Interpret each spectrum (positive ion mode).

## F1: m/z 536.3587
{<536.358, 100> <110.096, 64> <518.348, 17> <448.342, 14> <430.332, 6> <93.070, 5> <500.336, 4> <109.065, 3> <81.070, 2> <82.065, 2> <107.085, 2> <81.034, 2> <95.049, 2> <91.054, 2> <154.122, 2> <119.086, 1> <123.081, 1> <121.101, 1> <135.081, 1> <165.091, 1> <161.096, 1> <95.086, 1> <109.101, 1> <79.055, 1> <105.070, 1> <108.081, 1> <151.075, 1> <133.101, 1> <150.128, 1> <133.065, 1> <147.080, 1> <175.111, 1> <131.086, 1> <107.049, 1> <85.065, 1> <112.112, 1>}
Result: The ion is C30H50NO7+. Observed at 283 s.
Peaks:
  93.070 = C7H9+
  109.065 = C7H9O+
  110.096 = C7H12N+
  430.332 = C27H44NO3+
  448.342 = C27H46NO4+ (loss of C3H4O3)
  500.336 = C30H46NO5+ (loss of 2 H2O)
  518.348 = C30H48NO6+ (loss of H2O)
  536.358 = C30H50NO7+ precursor

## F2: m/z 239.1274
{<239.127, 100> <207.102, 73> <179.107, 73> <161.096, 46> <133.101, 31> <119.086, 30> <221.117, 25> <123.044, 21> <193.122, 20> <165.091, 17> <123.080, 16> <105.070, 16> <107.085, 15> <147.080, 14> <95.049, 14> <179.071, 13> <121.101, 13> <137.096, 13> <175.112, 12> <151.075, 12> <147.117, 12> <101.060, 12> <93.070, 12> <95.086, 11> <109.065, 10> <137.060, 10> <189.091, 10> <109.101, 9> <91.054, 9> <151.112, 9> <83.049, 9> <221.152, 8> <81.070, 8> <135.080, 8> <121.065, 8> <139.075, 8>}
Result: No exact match. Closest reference: Methyl jasmonate, CCC=CCC1C(=O)CCC1CC(=O)OC ([M+H]+ 225.1485), shifted by +13.9793 (+O -H2). Ion C13H19O4+, neutral C13H18O4. The link is tentative. Observed at 283 s.
Peaks:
  81.070 = C6H9+
  83.049 = C5H7O+
  91.054 = C7H7+
  93.070 = C7H9+
  95.049 = C6H7O+
  95.086 = C7H11+
  105.070 = C8H9+
  107.085 = C8H11+
  109.065 = C7H9O+
  109.101 = C8H13+
  119.086 = C9H11+
  121.065 = C8H9O+
  121.101 = C9H13+
  123.044 = C7H7O2+
  123.080 = C8H11O+
  133.101 = C10H13+
  135.080 = C9H11O+
  137.060 = C8H9O2+
  137.096 = C9H13O+
  147.080 = C10H11O+ (loss of C3H8O3)
  147.117 = C11H15+ (loss of C2H4O4)
  151.075 = C9H11O2+ (loss of C4H8O2)
  151.112 = C10H15O+ (loss of C3H4O3)
  161.096 = C11H13O+ (loss of C2H6O3)
  165.091 = C10H13O2+ (loss of C3H6O2)
  175.112 = C12H15O+ (loss of CH2O2 + H2O)
  179.071 = C10H11O3+ (loss of C3H8O)
  179.107 = C11H15O2+ (loss of C2H4O2)
  189.091 = C12H13O2+ (loss of CH6O2)
  193.122 = C12H17O2+ (loss of CH2O2)
  207.102 = C12H15O3+ (loss of CH4O)
  221.117 = C13H17O3+ (loss of H2O)
  239.127 = C13H19O4+ precursor

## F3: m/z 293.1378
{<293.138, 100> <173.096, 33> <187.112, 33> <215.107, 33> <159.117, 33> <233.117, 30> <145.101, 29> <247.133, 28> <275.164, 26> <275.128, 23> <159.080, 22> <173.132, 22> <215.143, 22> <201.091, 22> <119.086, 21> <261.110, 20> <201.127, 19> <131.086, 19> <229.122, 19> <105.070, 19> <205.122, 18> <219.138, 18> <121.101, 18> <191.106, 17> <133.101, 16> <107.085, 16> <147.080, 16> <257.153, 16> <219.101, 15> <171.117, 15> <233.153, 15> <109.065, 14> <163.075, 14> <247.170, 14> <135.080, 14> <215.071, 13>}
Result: The ion is C16H21O5+. Observed at 285 s.
Peaks:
  105.070 = C8H9+
  107.085 = C8H11+
  109.065 = C7H9O+
  119.086 = C9H11+
  121.101 = C9H13+
  131.086 = C10H11+
  133.101 = C10H13+
  135.080 = C9H11O+
  145.101 = C11H13+
  147.080 = C10H11O+
  159.080 = C11H11O+
  159.117 = C12H15+
  163.075 = C10H11O2+
  171.117 = C13H15+
  173.096 = C12H13O+
  173.132 = C13H17+
  187.112 = C13H15O+
  191.106 = C12H15O2+
  201.091 = C13H13O2+ (loss of C3H8O3)
  201.127 = C14H17O+ (loss of C2H4O4)
  205.122 = C13H17O2+ (loss of C3H4O3)
  215.071 = C13H11O3+ (loss of C3H10O2)
  215.107 = C14H15O2+ (loss of C2H6O3)
  215.143 = C15H19O+ (loss of CH2O4)
  219.101 = C13H15O3+ (loss of C3H6O2)
  219.138 = C14H19O2+ (loss of C2H2O3)
  229.122 = C15H17O2+ (loss of CH2O2 + H2O)
  233.117 = C14H17O3+ (loss of C2H4O2)
  247.133 = C15H19O3+ (loss of CH2O2)
  275.128 = C16H19O4+ (loss of H2O)
  293.138 = C16H21O5+ precursor

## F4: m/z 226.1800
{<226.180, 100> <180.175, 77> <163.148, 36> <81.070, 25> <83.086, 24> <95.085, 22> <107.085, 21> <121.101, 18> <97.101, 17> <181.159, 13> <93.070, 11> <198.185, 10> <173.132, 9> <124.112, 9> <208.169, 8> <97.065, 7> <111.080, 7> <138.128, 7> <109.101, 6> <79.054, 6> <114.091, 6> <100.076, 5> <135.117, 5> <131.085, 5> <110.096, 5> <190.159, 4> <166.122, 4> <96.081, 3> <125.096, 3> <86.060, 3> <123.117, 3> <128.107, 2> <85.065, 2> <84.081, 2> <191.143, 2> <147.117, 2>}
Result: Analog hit: Brassylic acid | O=C(O)CCCCCCCCCCCC(=O)O | [M+H-H2O]+ | delta -0.9840 | +HN -O. That gives C13H24NO2+. Suggests O replaced by NH (such as acid to amide). Treat the relationship as a lead only. Observed at 286 s.
Peaks:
  79.054 = C6H7+
  81.070 = C6H9+
  83.086 = C6H11+
  84.081 = C5H10N+
  85.065 = C5H9O+
  93.070 = C7H9+
  95.085 = C7H11+
  96.081 = C6H10N+
  97.065 = C6H9O+
  97.101 = C7H13+
  100.076 = C5H10NO+
  107.085 = C8H11+
  109.101 = C8H13+
  110.096 = C7H12N+
  111.080 = C7H11O+
  114.091 = C6H12NO+
  121.101 = C9H13+
  123.117 = C9H15+
  124.112 = C8H14N+
  125.096 = C8H13O+
  128.107 = C7H14NO+ (loss of C6H10O)
  131.085 = C10H11+ (loss of C3H13NO2)
  135.117 = C10H15+ (loss of C3H9NO2)
  138.128 = C9H16N+ (loss of C4H8O2)
  147.117 = C11H15+ (loss of C2H9NO2)
  163.148 = C12H19+ (loss of CH5NO2)
  173.132 = C13H17+ (loss of 2 H2O + NH3)
  180.175 = C12H22N+ (loss of CH2O2)
  181.159 = C12H21O+ (loss of CH3NO)
  190.159 = C13H20N+ (loss of 2 H2O)
  191.143 = C13H19O+ (loss of H2O + NH3)
  208.169 = C13H22NO+ (loss of H2O)
  226.180 = C13H24NO2+ precursor

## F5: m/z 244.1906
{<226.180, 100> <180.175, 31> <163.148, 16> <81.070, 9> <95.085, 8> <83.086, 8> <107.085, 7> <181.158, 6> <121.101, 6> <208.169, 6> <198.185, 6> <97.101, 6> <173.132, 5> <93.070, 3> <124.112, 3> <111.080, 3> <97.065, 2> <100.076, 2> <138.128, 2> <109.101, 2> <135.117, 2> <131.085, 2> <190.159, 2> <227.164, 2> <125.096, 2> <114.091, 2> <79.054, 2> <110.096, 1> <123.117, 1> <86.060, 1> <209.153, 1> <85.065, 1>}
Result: Ion C13H26NO3+, likely [M+H]+ of C13H25NO3; structure open. Observed at 287 s.
Ranked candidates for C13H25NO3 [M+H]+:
  13-amino-13-oxotridecanoic acid, NC(=O)CCCCCCCCCCCC(=O)O (in silico), p=21%
  other, p=79%
Peaks:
  81.070 = C6H9+
  83.086 = C6H11+
  95.085 = C7H11+
  97.101 = C7H13+
  107.085 = C8H11+
  121.101 = C9H13+
  163.148 = C12H19+ (loss of CH7NO3)
  173.132 = C13H17+ (loss of H9NO3)
  180.175 = C12H22N+ (loss of CH2O2 + H2O)
  181.158 = C12H21O+ (loss of CH5NO2)
  198.185 = C12H24NO+ (loss of CH2O2)
  208.169 = C13H22NO+ (loss of 2 H2O)
  226.180 = C13H24NO2+ (loss of H2O)

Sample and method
Source given for the study: environmental samples
Instrument: Q Exactive
Study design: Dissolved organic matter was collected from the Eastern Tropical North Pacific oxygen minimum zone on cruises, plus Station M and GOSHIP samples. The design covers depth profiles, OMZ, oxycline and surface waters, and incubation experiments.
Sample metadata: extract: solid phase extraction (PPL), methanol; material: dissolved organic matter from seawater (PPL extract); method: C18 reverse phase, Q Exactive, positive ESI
Study: Lab ETNP 2017 and 2018
